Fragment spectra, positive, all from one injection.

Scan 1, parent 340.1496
strong (>30%): 207.112 [C11H15N2O2+] 235.106 [C12H15N2O3+] 159.076 [C6H11N2O3+] 120.081 [C8H10N+]
medium (5-30%): 187.071 [C7H11N2O4+] 340.151 [C15H22N3O6+ (precursor)] 175.119 162.090 [C10H12NO+] 338.175 329.169 322.139 [C15H20N3O5+ loss of H2O] 208.116 86.097 [C5H12N+] 236.111 129.100 253.117 [C12H17N2O4+ loss of C3H5NO2] 329.670 228.132 202.081 [C7H12N3O4+] 288.204 87.058 88.040 [C3H6NO2+]
Interpretation: C15H22N3O6+; most likely C15H21N3O6 as [M+H]+. No structure assigned. Likely class: Polypeptides. Retention time: 1.7 min.
Ranked candidates for C15H21N3O6 [M+H]+: 38% Ser-Phe-Ser, NC(CO)C(=O)NC(Cc1ccccc1)C(=O)NC(CO)C(=O)O; 10% Phe-Ser-Ser, NC(Cc1ccccc1)C(=O)NC(CO)C(=O)NC(CO)C(=O)O; 4% Tyr-Ala-Ser, CC(NC(=O)C(N)Cc1ccc(O)cc1)C(=O)NC(CO)C(=O)O; 3% Ala-Tyr-Ser, CC(N)C(=O)NC(Cc1ccc(O)cc1)C(=O)NC(CO)C(=O)O; 45% not listed

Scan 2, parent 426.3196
strong (>30%): 355.263 [C24H35O2+ loss of H9NO3] 373.273 [C24H37O3+ loss of 2 H2O + NH3]
medium (5-30%): 356.266 374.275 159.116 [C12H15+] 426.326 [C24H44NO5+ (precursor)] 391.287 259.110 165.127 [C11H17O+] 392.281 187.151 224.042 301.679 355.199 299.218 401.242 209.137 123.054 254.209 77.037 177.179 296.225
Interpretation: The ion is C24H44NO5+. Likely class: Steroids and steroid derivatives. Retention time: 5.7 min.
Ranked candidates for C24H40O5 [M+NH4]+: 7% cholic acid, CC(CCC(=O)O)C1CCC2C3C(O)CC4CC(O)CCC4(C)C3CC(O)C12C; 5% 1,3,12-Trihydroxycholan-24-oic acid, CC(CCC(=O)O)C1CCC2C3CCC4CC(O)CC(O)C4(C)C3CC(O)C12C; 3% 1beta,3alpha,7alpha-Trihydroxy-5beta-cholan-24-oic Acid, CC(CCC(=O)O)C1CCC2C3C(O)CC4CC(O)CC(O)C4(C)C3CCC12C; 85% not listed

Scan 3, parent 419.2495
strong (>30%): 419.248 [C18H35N4O7+ (precursor)] 227.175 [C12H23N2O2+] 86.097 [C5H12N+] 417.242 199.180 [C11H23N2O+] 216.096 [C8H14N3O4+] 193.082 [C6H13N2O5+]
medium (5-30%): 287.132 105.066 [C3H9N2O2+] 228.175 [C16H22N+] 401.240 [C18H33N4O6+ loss of H2O] 175.115 417.154 201.120 203.138 [C9H19N2O3+] 314.205 [C15H28N3O4+] 416.712 217.122 [C14H17O2+] 173.128 [C8H17N2O2+] 200.183 181.062 306.167
Interpretation: C18H35N4O7+; most likely C18H34N4O7 as [M+H]+. No structure assigned. Likely class: Polypeptides. Retention time: 1.8 min.

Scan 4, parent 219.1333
strong (>30%): 219.133 [C9H19N2O4+ (precursor)] 132.102 [C6H14NO2+ loss of C3H5NO2]
medium (5-30%): 173.128 [C8H17N2O2+ loss of CH2O2] 201.124 [C9H17N2O3+ loss of H2O] 86.097 [C5H12N+] 195.015
weak (<5%): 98.975 177.004 133.108 191.975 158.992 209.980 157.985 119.088 131.004 158.095 174.127 212.071
Interpretation: C9H19N2O4+; most likely C9H18N2O4 as [M+H]+. No structure assigned. Likely class: Carboxylic acids and derivatives. Retention time: 1.3 min.
Ranked candidates for C9H18N2O4 [M+H]+: 34% Serylleucine, CC(C)CC(NC(=O)C(N)CO)C(=O)O; 9% Ser-Ile, CCC(C)C(NC(=O)C(N)CO)C(=O)O; 57% not listed

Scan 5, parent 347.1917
strong (>30%): 216.097 [C8H14N3O4+] 347.191 [C14H27N4O6+ (precursor)] 105.066 [C3H9N2O2+]
medium (5-30%): 188.103 [C7H14N3O3+] 197.129 [C10H17N2O2+] 86.096 [C5H12N+] 242.149 [C11H20N3O3+] 181.059 217.099 199.071 [C8H11N2O4+] 329.179 330.163 164.035 [C8H6NO3+] 243.134 [C11H19N2O4+] 126.054 [C6H8NO2+]
weak (<5%): 213.163 345.202 110.072 [C5H8N3+] 260.161 [C11H22N3O4+ loss of C3H5NO2] 132.101 [C6H14NO2+] 283.123 84.045 [C4H6NO+]
Interpretation: C14H27N4O6+; most likely C14H26N4O6 as [M+H]+. No structure assigned. Likely class: Carboxylic acids and derivatives. Retention time: 1.7 min.

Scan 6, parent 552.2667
strong (>30%): 552.265 [C25H38N5O9+ (precursor)] 136.075 [C8H10NO+]
medium (5-30%): 249.161 [C14H21N2O2+] 258.111 276.121 241.080 526.992 277.155 [C15H21N2O3+] 406.191 [C15H28N5O8+] 130.050 [C5H8NO3+] 147.079 [C8H9N3+•] 250.164 259.108 [C14H15N2O3+] 550.252 115.959
weak (<5%): 86.097 [C5H12N+] 84.044 [C4H6NO+] 133.970 212.106 549.255 436.229 [C18H34N3O9+] 389.200
Interpretation: C25H38N5O9+; most likely C25H37N5O9 as [M+H]+. No structure assigned. Likely class: Polypeptides. Retention time: 2.0 min.
Ranked candidates for C25H37N5O9 [M+H]+: 7% CC(C)CC(NC(=O)C(N)Cc1ccc(O)cc1)C(=O)NC(CCC(=O)O)C(=O)NC(CCC(N)=O)C(=O)O (in silico); 3% CCC(C)C(NC(=O)C(N)Cc1ccc(O)cc1)C(=O)NC(CCC(=O)O)C(=O)NC(CCC(N)=O)C(=O)O (in silico); 90% not listed

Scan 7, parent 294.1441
strong (>30%): 120.080 [C8H10N+] 177.101 [C10H13N2O+] 205.096 [C11H13N2O2+ loss of C3H7NO2]
medium (5-30%): 294.146 [C14H20N3O4+ (precursor)] 86.097 [C5H12N+] 237.121 277.120 121.084 178.104
weak (<5%): 206.099
Interpretation: C14H20N3O4+; most likely C14H19N3O4 as [M+H]+. No structure assigned. Likely class: Carboxylic acids and derivatives. Retention time: 1.9 min.
Ranked candidates for C14H19N3O4 [M+H]+: 51% Gly-Phe-Ala, CC(NC(=O)C(Cc1ccccc1)NC(=O)CN)C(=O)O; 49% not listed

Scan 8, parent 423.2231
strong (>30%): 207.113 [C11H15N2O2+] 235.106 [C12H15N2O3+] 120.080 [C8H10N+] 423.226 [C20H31N4O6+ (precursor)]
medium (5-30%): 189.124 [C8H17N2O3+] 211.143 [C11H19N2O2+] 208.116 236.110 292.127 136.076 [C8H10NO+] 86.097 [C5H12N+] 310.208 162.091 [C10H12NO+] 421.229 183.152 110.073 132.100 412.218 169.135
weak (<5%): 421.266 208.061 121.082
Interpretation: C20H31N4O6+; most likely C20H30N4O6 as [M+H]+. No structure assigned. Likely class: Polypeptides. Retention time: 3.0 min.
Ranked candidates for C20H30N4O6 [M+H]+: 10% CC(C)CC(NC(=O)CNC(=O)C(Cc1ccccc1)NC(=O)C(N)CO)C(=O)O (in silico); 6% CCC(C)C(NC(=O)CNC(=O)C(Cc1ccccc1)NC(=O)C(N)CO)C(=O)O (in silico); 84% not listed

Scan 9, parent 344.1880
strong (>30%): 344.188 [C17H30NO4S+ (precursor)] 239.145 [C14H23OS+] 326.179 [C17H28NO3S+ loss of H2O]
medium (5-30%): 222.184 [C14H24NO+] 223.166 155.142 240.147 240.195 [C14H26NO2+] 280.171 [C16H26NOS+ loss of CH2O2 + H2O] 88.039 [C3H6NO2+] 122.027 [C3H8NO2S+] 255.142 [C14H23O2S+ loss of C3H7NO2] 327.161 [C17H27O4S+ loss of NH3] 308.169 [C17H26NO2S+ loss of 2 H2O]
weak (<5%): 284.162 175.148 [C13H19+] 94.033 [C2H8NOS+] 133.065 [C9H9O+] 262.180 [C16H24NO2+ loss of CH6O2S] 205.161 [C11H25OS+] 281.175 [C16H25O4+ loss of CH5NS] 328.162
Interpretation: C17H30NO4S+; most likely C17H29NO4S as [M+H]+. No structure assigned. Retention time: 5.4 min.

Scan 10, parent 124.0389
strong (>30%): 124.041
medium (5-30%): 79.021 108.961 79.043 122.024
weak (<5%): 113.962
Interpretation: Unassigned. Retention time: 5.0 min.

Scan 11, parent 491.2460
strong (>30%): 491.245 [C19H35N6O9+ (precursor)]
medium (5-30%): 360.151 [C13H22N5O7+] 243.134 249.119 [C8H17N4O5+] 186.087 [C7H12N3O3+] 242.151 147.076 [C5H11N2O3+] 473.229 175.070 157.060 [C6H9N2O3+] 260.161 [C11H22N3O4+] 214.081 [C6H10N6O3+•] 317.184 300.153 474.217 [C19H32N5O9+ loss of NH3] 101.072 246.123 [C13H16N3O2+] 231.104 169.062
weak (<5%): 141.066 [C6H9N2O2+] 132.101 489.257
Interpretation: C19H35N6O9+; most likely C19H34N6O9 as [M+H]+. No structure assigned. Likely class: Polypeptides. Retention time: 1.8 min.
Ranked candidates for C19H34N6O9 [M+H]+: 22% CC(C)CC(NC(=O)C(CCC(N)=O)NC(=O)CNC(=O)C(CO)NC(=O)C(N)CO)C(=O)O (in silico); 78% not listed

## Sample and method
Organism: Mus musculus
Instrument: maXis
Preparation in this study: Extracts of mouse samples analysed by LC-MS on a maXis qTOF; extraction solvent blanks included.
Sample: genotype: wild type; model: MUP-uPA
Title: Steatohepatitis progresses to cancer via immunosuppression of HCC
Keywords: HCC, NAFLD, NASH
